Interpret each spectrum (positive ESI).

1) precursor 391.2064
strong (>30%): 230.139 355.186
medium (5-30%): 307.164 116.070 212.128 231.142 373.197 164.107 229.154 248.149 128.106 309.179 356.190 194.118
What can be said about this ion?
Likely formula C17H30N2O8 ([M+H]+, ion C17H31N2O8+). Likely class: Carboxylic acids and derivatives. Confidence 0.94. Elutes at 126 s.
Candidates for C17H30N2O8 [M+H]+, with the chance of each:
  17% CC(C)CC(NCC(=O)C(O)C(O)C(O)CO)C(=O)N1CCCC1C(=O)O (in silico)
  3% CCC(C)C(NCC(=O)C(O)C(O)C(O)CO)C(=O)N1CCCC1C(=O)O (in silico)
  80% none of these
Annotated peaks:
  m/z 116.070 C5H10NO2+
  m/z 128.106 C7H14NO+
  m/z 164.107 C10H14NO+
  m/z 194.118 C11H16NO2+ (loss of C6H15NO6)
  m/z 212.128 C11H18NO3+ (loss of C6H13NO5)
  m/z 229.154 C11H21N2O3+ (loss of C6H10O5)
  m/z 230.139 C11H20NO4+ (loss of C6H11NO4)
  m/z 248.149 C11H22NO5+ (loss of C6H9NO3)
  m/z 307.164 C16H23N2O4+ (loss of CH8O4)
  m/z 309.179 C16H25N2O4+ (loss of CH6O4)
  m/z 355.186 C17H27N2O6+ (loss of 2 H2O)
  m/z 373.197 C17H29N2O7+ (loss of H2O)

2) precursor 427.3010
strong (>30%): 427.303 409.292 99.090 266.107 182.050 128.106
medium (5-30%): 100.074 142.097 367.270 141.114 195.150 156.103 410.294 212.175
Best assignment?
Likely formula C20H38N6O4 ([M+H]+, ion C20H39N6O4+). Likely class: Carboxylic acids and derivatives. Confidence 1.00. Elutes at 287 s.
Annotated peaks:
  m/z 99.090 C5H11N2+
  m/z 100.074 C5H10NO+
  m/z 128.106 C7H14NO+
  m/z 141.114 C6H13N4+
  m/z 142.097 C6H12N3O+
  m/z 195.150 C11H19N2O+
  m/z 212.175 C11H22N3O+
  m/z 367.270 C19H35N4O3+ (loss of CH4N2O)
  m/z 409.292 C20H37N6O3+ (loss of H2O)
  m/z 427.303 C20H39N6O4+ (precursor)

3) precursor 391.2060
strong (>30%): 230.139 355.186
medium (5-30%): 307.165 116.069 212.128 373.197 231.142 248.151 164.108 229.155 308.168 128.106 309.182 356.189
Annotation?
Likely formula C17H30N2O8 ([M+H]+, ion C17H31N2O8+). Confidence 0.92. Elutes at 111 s.
Candidates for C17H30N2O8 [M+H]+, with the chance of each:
  17% CC(C)CC(NCC(=O)C(O)C(O)C(O)CO)C(=O)N1CCCC1C(=O)O (in silico)
  3% CCC(C)C(NCC(=O)C(O)C(O)C(O)CO)C(=O)N1CCCC1C(=O)O (in silico)
  80% none of these
Annotated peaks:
  m/z 116.069 C5H10NO2+
  m/z 128.106 C7H14NO+
  m/z 164.108 C10H14NO+
  m/z 212.128 C11H18NO3+ (loss of C6H13NO5)
  m/z 230.139 C11H20NO4+ (loss of C6H11NO4)
  m/z 307.165 C16H23N2O4+ (loss of CH8O4)
  m/z 309.182 C16H25N2O4+ (loss of CH6O4)
  m/z 355.186 C17H27N2O6+ (loss of 2 H2O)
  m/z 373.197 C17H29N2O7+ (loss of H2O)

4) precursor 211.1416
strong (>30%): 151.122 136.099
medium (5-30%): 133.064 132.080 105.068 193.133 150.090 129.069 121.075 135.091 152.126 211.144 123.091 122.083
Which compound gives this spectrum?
Likely formula C11H18N2O2 ([M+H]+, ion C11H19N2O2+). Confidence 0.97. Elutes at 115 s.
Annotated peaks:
  m/z 105.068 C8H9+ (loss of C3H10N2O2)
  m/z 121.075 C7H9N2+ (loss of C4H10O2)
  m/z 123.091 C7H11N2+ (loss of C4H8O2)
  m/z 129.069 C10H9+ (loss of CH10N2O2)
  m/z 132.080 C9H10N+ (loss of C2H9NO2)
  m/z 133.064 C9H9O+ (loss of C2H10N2O)
  m/z 135.091 C8H11N2+ (loss of C3H8O2)
  m/z 150.090 C9H12NO+ (loss of C2H7NO)
  m/z 151.122 C9H15N2+ (loss of C2H4O2)
  m/z 193.133 C11H17N2O+ (loss of H2O)
  m/z 211.144 C11H19N2O2+ (precursor)

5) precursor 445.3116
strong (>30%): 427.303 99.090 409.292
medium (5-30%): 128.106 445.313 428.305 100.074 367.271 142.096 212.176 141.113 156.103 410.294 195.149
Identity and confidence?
Ion formula C20H41N6O5+; adduct and structure open. Another ion of the same compound would help confirm this. Confidence 0.96. Elutes at 284 s.
Annotated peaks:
  m/z 99.090 C5H11N2+
  m/z 100.074 C5H10NO+
  m/z 128.106 C7H14NO+
  m/z 141.113 C6H13N4+
  m/z 142.096 C6H12N3O+
  m/z 156.103 C8H14NO2+
  m/z 195.149 C11H19N2O+
  m/z 367.271 C19H35N4O3+ (loss of CH6N2O2)
  m/z 409.292 C20H37N6O3+ (loss of 2 H2O)
  m/z 427.303 C20H39N6O4+ (loss of H2O)
  m/z 445.313 C20H41N6O5+ (precursor)

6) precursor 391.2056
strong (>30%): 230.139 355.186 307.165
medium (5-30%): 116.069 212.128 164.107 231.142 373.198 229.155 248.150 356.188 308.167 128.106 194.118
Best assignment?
Likely formula C17H30N2O8 ([M+H]+, ion C17H31N2O8+). Likely class: Carboxylic acids and derivatives. Confidence 0.94. Elutes at 127 s.
Candidates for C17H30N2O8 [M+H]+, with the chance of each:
  17% CC(C)CC(NCC(=O)C(O)C(O)C(O)CO)C(=O)N1CCCC1C(=O)O (in silico)
  3% CCC(C)C(NCC(=O)C(O)C(O)C(O)CO)C(=O)N1CCCC1C(=O)O (in silico)
  80% none of these
Annotated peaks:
  m/z 116.069 C5H10NO2+
  m/z 128.106 C7H14NO+
  m/z 164.107 C10H14NO+
  m/z 194.118 C11H16NO2+ (loss of C6H15NO6)
  m/z 212.128 C11H18NO3+ (loss of C6H13NO5)
  m/z 229.155 C11H21N2O3+ (loss of C6H10O5)
  m/z 230.139 C11H20NO4+ (loss of C6H11NO4)
  m/z 307.165 C16H23N2O4+ (loss of CH8O4)
  m/z 355.186 C17H27N2O6+ (loss of 2 H2O)
  m/z 373.198 C17H29N2O7+ (loss of H2O)

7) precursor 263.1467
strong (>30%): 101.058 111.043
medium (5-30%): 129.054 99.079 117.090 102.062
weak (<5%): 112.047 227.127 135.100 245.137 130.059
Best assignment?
Likely formula C12H22O6 ([M+H]+, ion C12H23O6+). Confidence 0.94. Elutes at 283 s.
Candidates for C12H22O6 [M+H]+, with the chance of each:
  13% 6-[2,2-bis(hydroxymethyl)butoxy]-6-oxohexanoic acid, CCC(CO)(CO)COC(=O)CCCCC(=O)O
  87% none of these
Annotated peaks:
  m/z 99.079 C6H11O+ (loss of C6H12O5)
  m/z 101.058 C5H9O2+ (loss of C7H14O4)
  m/z 111.043 C6H7O2+ (loss of C6H16O4)
  m/z 117.090 C6H13O2+ (loss of C6H10O4)
  m/z 129.054 C6H9O3+ (loss of C6H14O3)
  m/z 135.100 C6H15O3+ (loss of C6H8O3)
  m/z 227.127 C12H19O4+ (loss of 2 H2O)

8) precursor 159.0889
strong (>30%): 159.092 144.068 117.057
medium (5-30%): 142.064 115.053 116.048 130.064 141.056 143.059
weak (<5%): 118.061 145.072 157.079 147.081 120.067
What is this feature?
Likely formula C10H10N2 ([M+H]+, ion C10H11N2+). Confidence 0.88. Elutes at 127 s.
Annotated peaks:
  m/z 115.053 C9H7+ (loss of CH4N2)
  m/z 116.048 C8H6N+ (loss of C2H5N)
  m/z 130.064 C9H8N+ (loss of CH3N)
  m/z 142.064 C10H8N+ (loss of NH3)
  m/z 143.059 C9H7N2+ (loss of CH4)
  m/z 159.092 C10H11N2+ (precursor)

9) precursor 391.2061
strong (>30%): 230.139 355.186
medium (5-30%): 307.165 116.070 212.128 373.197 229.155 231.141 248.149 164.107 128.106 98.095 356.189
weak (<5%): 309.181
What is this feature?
Likely formula C17H30N2O8 ([M+H]+, ion C17H31N2O8+). Likely class: Carboxylic acids and derivatives. Confidence 0.93. Elutes at 118 s.
Candidates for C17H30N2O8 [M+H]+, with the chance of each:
  17% CC(C)CC(NCC(=O)C(O)C(O)C(O)CO)C(=O)N1CCCC1C(=O)O (in silico)
  3% CCC(C)C(NCC(=O)C(O)C(O)C(O)CO)C(=O)N1CCCC1C(=O)O (in silico)
  80% none of these
Annotated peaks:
  m/z 98.095 C6H12N+
  m/z 116.070 C5H10NO2+
  m/z 128.106 C7H14NO+
  m/z 164.107 C10H14NO+
  m/z 212.128 C11H18NO3+ (loss of C6H13NO5)
  m/z 229.155 C11H21N2O3+ (loss of C6H10O5)
  m/z 230.139 C11H20NO4+ (loss of C6H11NO4)
  m/z 248.149 C11H22NO5+ (loss of C6H9NO3)
  m/z 307.165 C16H23N2O4+ (loss of CH8O4)
  m/z 309.181 C16H25N2O4+ (loss of CH6O4)
  m/z 355.186 C17H27N2O6+ (loss of 2 H2O)
  m/z 373.197 C17H29N2O7+ (loss of H2O)

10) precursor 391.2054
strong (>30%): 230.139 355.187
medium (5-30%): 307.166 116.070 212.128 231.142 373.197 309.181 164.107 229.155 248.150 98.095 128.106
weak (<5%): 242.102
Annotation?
Likely formula C17H30N2O8 ([M+H]+, ion C17H31N2O8+). Confidence 0.93. Elutes at 114 s.
Candidates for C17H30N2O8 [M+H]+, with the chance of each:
  17% CC(C)CC(NCC(=O)C(O)C(O)C(O)CO)C(=O)N1CCCC1C(=O)O (in silico)
  3% CCC(C)C(NCC(=O)C(O)C(O)C(O)CO)C(=O)N1CCCC1C(=O)O (in silico)
  80% none of these
Annotated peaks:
  m/z 98.095 C6H12N+
  m/z 116.070 C5H10NO2+
  m/z 128.106 C7H14NO+
  m/z 164.107 C10H14NO+
  m/z 212.128 C11H18NO3+ (loss of C6H13NO5)
  m/z 229.155 C11H21N2O3+ (loss of C6H10O5)
  m/z 230.139 C11H20NO4+ (loss of C6H11NO4)
  m/z 242.102 C11H16NO5+ (loss of C6H15NO3)
  m/z 307.166 C16H23N2O4+ (loss of CH8O4)
  m/z 309.181 C16H25N2O4+ (loss of CH6O4)
  m/z 355.187 C17H27N2O6+ (loss of 2 H2O)
  m/z 373.197 C17H29N2O7+ (loss of H2O)

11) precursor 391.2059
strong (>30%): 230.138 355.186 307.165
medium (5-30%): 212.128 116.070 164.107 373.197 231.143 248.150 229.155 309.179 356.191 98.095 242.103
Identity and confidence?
Likely formula C17H30N2O8 ([M+H]+, ion C17H31N2O8+). Likely class: Carboxylic acids and derivatives. Confidence 0.93. Elutes at 123 s.
Candidates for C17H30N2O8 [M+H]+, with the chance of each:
  17% CC(C)CC(NCC(=O)C(O)C(O)C(O)CO)C(=O)N1CCCC1C(=O)O (in silico)
  3% CCC(C)C(NCC(=O)C(O)C(O)C(O)CO)C(=O)N1CCCC1C(=O)O (in silico)
  80% none of these
Annotated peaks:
  m/z 98.095 C6H12N+
  m/z 116.070 C5H10NO2+
  m/z 164.107 C10H14NO+
  m/z 212.128 C11H18NO3+ (loss of C6H13NO5)
  m/z 229.155 C11H21N2O3+ (loss of C6H10O5)
  m/z 230.138 C11H20NO4+ (loss of C6H11NO4)
  m/z 242.103 C11H16NO5+ (loss of C6H15NO3)
  m/z 248.150 C11H22NO5+ (loss of C6H9NO3)
  m/z 307.165 C16H23N2O4+ (loss of CH8O4)
  m/z 309.179 C16H25N2O4+ (loss of CH6O4)
  m/z 355.186 C17H27N2O6+ (loss of 2 H2O)
  m/z 373.197 C17H29N2O7+ (loss of H2O)

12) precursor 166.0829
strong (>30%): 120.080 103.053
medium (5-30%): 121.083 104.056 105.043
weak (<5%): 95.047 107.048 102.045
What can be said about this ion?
Phenylalanine, NC(Cc1ccccc1)C(=O)O; C9H11NO2, [M+H]+. No standard was run. Likely class: Carboxylic acids and derivatives. Confidence 0.93. Elutes at 273 s.
Candidates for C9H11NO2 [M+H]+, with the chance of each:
  93% Phenylalanine, NC(Cc1ccccc1)C(=O)O
  7% none of these
Annotated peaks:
  m/z 103.053 C8H7+ (loss of CH5NO2)
  m/z 120.080 C8H10N+ phenylalanine immonium

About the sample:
Source: Photorhabdus or Xenorhabdus
Instrument: impact
Preparation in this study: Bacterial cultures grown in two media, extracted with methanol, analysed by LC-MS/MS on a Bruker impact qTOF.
Extract: methanol
Method: Bruker impact qTOF LC-MS/MS
Material: bacterial culture extract
Project: PhotoXeno Thai screen
Keywords: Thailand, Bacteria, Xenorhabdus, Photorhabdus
